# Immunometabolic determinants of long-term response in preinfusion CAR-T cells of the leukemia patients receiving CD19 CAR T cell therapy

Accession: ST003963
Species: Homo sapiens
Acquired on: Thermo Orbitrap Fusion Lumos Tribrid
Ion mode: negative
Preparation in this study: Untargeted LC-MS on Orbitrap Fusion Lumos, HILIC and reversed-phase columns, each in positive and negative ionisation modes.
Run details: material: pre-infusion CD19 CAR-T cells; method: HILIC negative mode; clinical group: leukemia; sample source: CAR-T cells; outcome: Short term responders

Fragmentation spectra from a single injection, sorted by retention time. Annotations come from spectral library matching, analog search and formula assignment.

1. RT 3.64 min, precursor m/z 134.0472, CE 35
(65.014,3) <C3HN2- (loss of C2H3N3)>,(66.009,1),(68.025,2),(80.965,1),(92.025,12) <C4H2N3- (loss of CH2N2)>,(107.036,35) <C4H3N4- (loss of HCN)>,(134.047,100) <C5H4N5- (precursor)>
[M-H]- of C5H5N5: Adenine, Nc1nc[nH]c2ncnc1-2. Estimated probability 0.95.
Chance of each structure for C5H5N5 [M-H]-: Adenine, Nc1nc[nH]c2ncnc1-2 (0.95); other (0.05)

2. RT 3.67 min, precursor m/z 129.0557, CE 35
(57.034,83) <C3H5O- (loss of C3H4O2)>,(58.030,10),(59.014,53) <C2H3O2- (loss of C4H6O)>,(60.009,96),(83.050,25) <C5H7O- (loss of CH2O2)>,(84.943,14),(85.029,78) <C4H5O2- (loss of C2H4O)>,(85.066,26) <C5H9O- (loss of CO2)>,(86.025,19),(87.008,100) <C3H3O3- (loss of C3H6)>,(99.901,11),(101.116,11),(111.045,27) <C6H7O2- (loss of H2O)>,(129.055,86) <C6H9O3- (precursor)>
Ion formula C6H9O3-; adduct and structure open. Estimated probability 1.00.

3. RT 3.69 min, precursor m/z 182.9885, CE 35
(59.014,3),(61.988,25),(68.995,100) <CF3- (loss of C2HF3O2)>,(88.951,2),(95.013,2),(101.024,2),(109.017,2),(112.040,3),(112.985,77) <C2F3O2- (loss of CHF3)>
Ion formula C3HF6O2-; adduct and structure open. Likely class: Organooxygen compounds. Estimated probability 0.99.

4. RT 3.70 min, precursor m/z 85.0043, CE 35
(51.895,1),(51.932,1),(56.992,1),(57.993,7) <CNO2- (loss of HCN)>,(64.966,1),(68.001,2) <C2N2O-•>,(85.004,100) <C2HN2O2- (precursor)>
Likely formula C2H2N2O2 ([M-H]-, ion C2HN2O2-). Estimated probability 0.96.
Chance of each structure for C2H2N2O2 [M-H]-: 1-cyano-N-hydroxyformamide, N#CC(=O)NO (0.29); Furoxan, [O-][n+]1ccno1 (0.09); 2-nitroacetonitrile, N#CC[N+](=O)[O-] (0.04); other (0.58)

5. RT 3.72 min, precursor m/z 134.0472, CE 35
(65.014,3) <C3HN2- (loss of C2H3N3)>,(68.025,2),(80.965,2),(92.025,10) <C4H2N3- (loss of CH2N2)>,(107.036,39) <C4H3N4- (loss of HCN)>,(134.047,100) <C5H4N5- (precursor)>
C5H5N5, seen as [M-H]-. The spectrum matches Adenine, c12nc[nH]c1ncnc2N (MSI level 2).

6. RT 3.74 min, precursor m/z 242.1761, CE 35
(59.014,18) <C2H3O2- (loss of C11H21NO)>,(61.988,5),(89.884,3),(91.959,3),(112.985,10),(181.159,32) <C12H21O- (loss of CH3NO2)>,(182.988,5),(192.177,3),(198.113,6) <C10H16NO3- (loss of C3H8)>,(218.976,3),(224.165,4) <C13H22NO2- (loss of H2O)>,(225.149,48) <C13H21O3- (loss of NH3)>,(230.290,3),(242.176,100) <C13H24NO3- (precursor)>
Ion formula C13H24NO3-; adduct and structure open. Estimated probability 0.97.

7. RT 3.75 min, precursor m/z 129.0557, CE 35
(52.015,9),(57.034,65) <C3H5O- (loss of C3H4O2)>,(58.030,10),(59.014,57) <C2H3O2- (loss of C4H6O)>,(60.009,79),(76.101,9),(83.050,27) <C5H7O- (loss of CH2O2)>,(85.026,10),(85.029,64) <C4H5O2- (loss of C2H4O)>,(85.066,30) <C5H9O- (loss of CO2)>,(86.025,21),(87.008,100) <C3H3O3- (loss of C3H6)>,(111.045,37) <C6H7O2- (loss of H2O)>,(129.055,60) <C6H9O3- (precursor)>
Ion formula C6H9O3-; adduct and structure open. Estimated probability 1.00.

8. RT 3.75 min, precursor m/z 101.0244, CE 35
(55.019,10) <C3H3O- (loss of CH2O2)>,(57.034,100) <C3H5O- (loss of CO2)>,(59.014,87) <C2H3O2- (loss of C2H2O)>,(60.017,66),(74.003,8),(93.952,8),(101.024,42) <C4H5O3- (precursor)>
Ion formula C4H5O3-; adduct and structure open. Estimated probability 1.00.

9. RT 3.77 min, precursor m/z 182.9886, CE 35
(59.014,3),(61.988,23),(68.995,100) <CF3- (loss of C2HF3O2)>,(109.017,3),(112.985,65) <C2F3O2- (loss of CHF3)>
Ion formula C3HF6O2-; adduct and structure open. Likely class: Organooxygen compounds. Estimated probability 0.99.

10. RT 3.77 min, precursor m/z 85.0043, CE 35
(57.993,9) <CNO2- (loss of HCN)>,(68.001,2) <C2N2O-•>,(85.004,100) <C2HN2O2- (precursor)>
Likely formula C2H2N2O2 ([M-H]-, ion C2HN2O2-). Estimated probability 0.99.
Chance of each structure for C2H2N2O2 [M-H]-: 1-cyano-N-hydroxyformamide, N#CC(=O)NO (0.50); Furoxan, [O-][n+]1ccno1 (0.07); other (0.43)

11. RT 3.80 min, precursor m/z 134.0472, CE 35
(65.014,3) <C3HN2- (loss of C2H3N3)>,(68.025,1),(80.965,1),(92.025,12) <C4H2N3- (loss of CH2N2)>,(107.036,35) <C4H3N4- (loss of HCN)>,(110.960,1),(134.047,100) <C5H4N5- (precursor)>
[M-H]- of C5H5N5: Adenine, Nc1nc[nH]c2ncnc1-2. Estimated probability 0.95.
Chance of each structure for C5H5N5 [M-H]-: Adenine, Nc1nc[nH]c2ncnc1-2 (0.95); other (0.05)

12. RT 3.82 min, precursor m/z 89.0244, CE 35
(50.025,6),(58.088,6),(59.014,21) <C2H3O2- (loss of CH2O)>,(89.024,100) <C3H5O3- (precursor)>
Likely formula C3H6O3 ([M-H]-, ion C3H5O3-). Estimated probability 0.94.
Chance of each structure for C3H6O3 [M-H]-: 3-hydroxypropionic acid, O=C(O)CCO (0.36); 3-(hydroxymethyl)oxiran-2-ol, OCC1OC1O (0.11); Methoxyacetic acid, COCC(=O)O (0.09); other (0.44)

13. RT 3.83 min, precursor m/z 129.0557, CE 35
(57.034,84) <C3H5O- (loss of C3H4O2)>,(58.030,19),(59.014,55) <C2H3O2- (loss of C4H6O)>,(60.009,72),(69.009,13),(71.013,11) <C3H3O2- (loss of C3H6O)>,(81.035,11) <C5H5O- (loss of CH4O2)>,(83.050,34) <C5H7O- (loss of CH2O2)>,(85.029,58) <C4H5O2- (loss of C2H4O)>,(85.066,27) <C5H9O- (loss of CO2)>,(86.025,19),(87.008,100) <C3H3O3- (loss of C3H6)>,(111.045,36) <C6H7O2- (loss of H2O)>,(129.055,76) <C6H9O3- (precursor)>
Ion formula C6H9O3-; adduct and structure open. Estimated probability 1.00.

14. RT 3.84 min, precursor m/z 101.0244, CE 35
(57.034,100) <C3H5O- (loss of CO2)>,(59.013,93) <C2H3O2- (loss of C2H2O)>,(59.967,12),(60.017,56),(69.014,7),(73.040,9),(74.003,11),(79.897,8),(84.951,10),(101.024,44) <C4H5O3- (precursor)>
Ion formula C4H5O3-; adduct and structure open. Another ion of the same compound would help confirm this. Estimated probability 0.98.

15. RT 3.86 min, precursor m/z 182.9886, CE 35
(57.034,3),(59.014,4),(61.988,26),(68.995,100) <CF3- (loss of C2HF3O2)>,(109.016,3),(112.040,2),(112.985,82) <C2F3O2- (loss of CHF3)>,(139.112,2)
Ion formula C3HF6O2-; adduct and structure open. Estimated probability 0.99.

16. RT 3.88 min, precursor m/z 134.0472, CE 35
(65.014,2) <C3HN2- (loss of C2H3N3)>,(68.025,2),(80.965,2),(92.025,10) <C4H2N3- (loss of CH2N2)>,(107.036,36) <C4H3N4- (loss of HCN)>,(134.047,100) <C5H4N5- (precursor)>
[M-H]- of C5H5N5: Adenine, Nc1nc[nH]c2ncnc1-2. Estimated probability 0.95.
Chance of each structure for C5H5N5 [M-H]-: Adenine, Nc1nc[nH]c2ncnc1-2 (0.95); other (0.05)

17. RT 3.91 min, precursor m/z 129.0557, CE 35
(57.034,90) <C3H5O- (loss of C3H4O2)>,(58.030,20),(59.014,76) <C2H3O2- (loss of C4H6O)>,(60.009,83),(81.034,17) <C5H5O- (loss of CH4O2)>,(83.050,28) <C5H7O- (loss of CH2O2)>,(84.943,15),(85.029,79) <C4H5O2- (loss of C2H4O)>,(85.065,38) <C5H9O- (loss of CO2)>,(86.025,22),(87.008,100) <C3H3O3- (loss of C3H6)>,(94.129,13),(111.045,38) <C6H7O2- (loss of H2O)>,(129.055,77) <C6H9O3- (precursor)>
Ion formula C6H9O3-; adduct and structure open. Estimated probability 1.00.

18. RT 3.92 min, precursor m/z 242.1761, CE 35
(59.013,35) <C2H3O2- (loss of C11H21NO)>,(61.091,3),(62.914,3),(65.093,3),(68.995,4),(112.985,11),(126.056,3) <C6H8NO2- (loss of C7H16O)>,(181.159,34) <C12H21O- (loss of CH3NO2)>,(198.186,3) <C12H24NO- (loss of CO2)>,(224.165,5) <C13H22NO2- (loss of H2O)>,(225.149,45) <C13H21O3- (loss of NH3)>,(242.176,100) <C13H24NO3- (precursor)>
Likely formula C13H25NO3 ([M-H]-, ion C13H24NO3-). Likely class: Fatty Acyls. Estimated probability 0.96.
Chance of each structure for C13H25NO3 [M-H]-: 13-amino-13-oxotridecanoic acid, NC(=O)CCCCCCCCCCCC(=O)O (in silico) (0.18); other (0.82)

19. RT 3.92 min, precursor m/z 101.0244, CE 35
(56.982,7),(57.034,100) <C3H5O- (loss of CO2)>,(59.014,83) <C2H3O2- (loss of C2H2O)>,(59.967,7),(60.017,59),(65.996,8),(101.024,27) <C4H5O3- (precursor)>
Ion formula C4H5O3-; adduct and structure open. Estimated probability 1.00.

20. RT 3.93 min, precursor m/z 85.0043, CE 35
(57.993,8) <CNO2- (loss of HCN)>,(65.963,1),(68.001,2) <C2N2O-•>,(85.004,100) <C2HN2O2- (precursor)>
Likely formula C2H2N2O2 ([M-H]-, ion C2HN2O2-). Estimated probability 0.99.
Chance of each structure for C2H2N2O2 [M-H]-: 1-cyano-N-hydroxyformamide, N#CC(=O)NO (0.30); Furoxan, [O-][n+]1ccno1 (0.09); other (0.61)
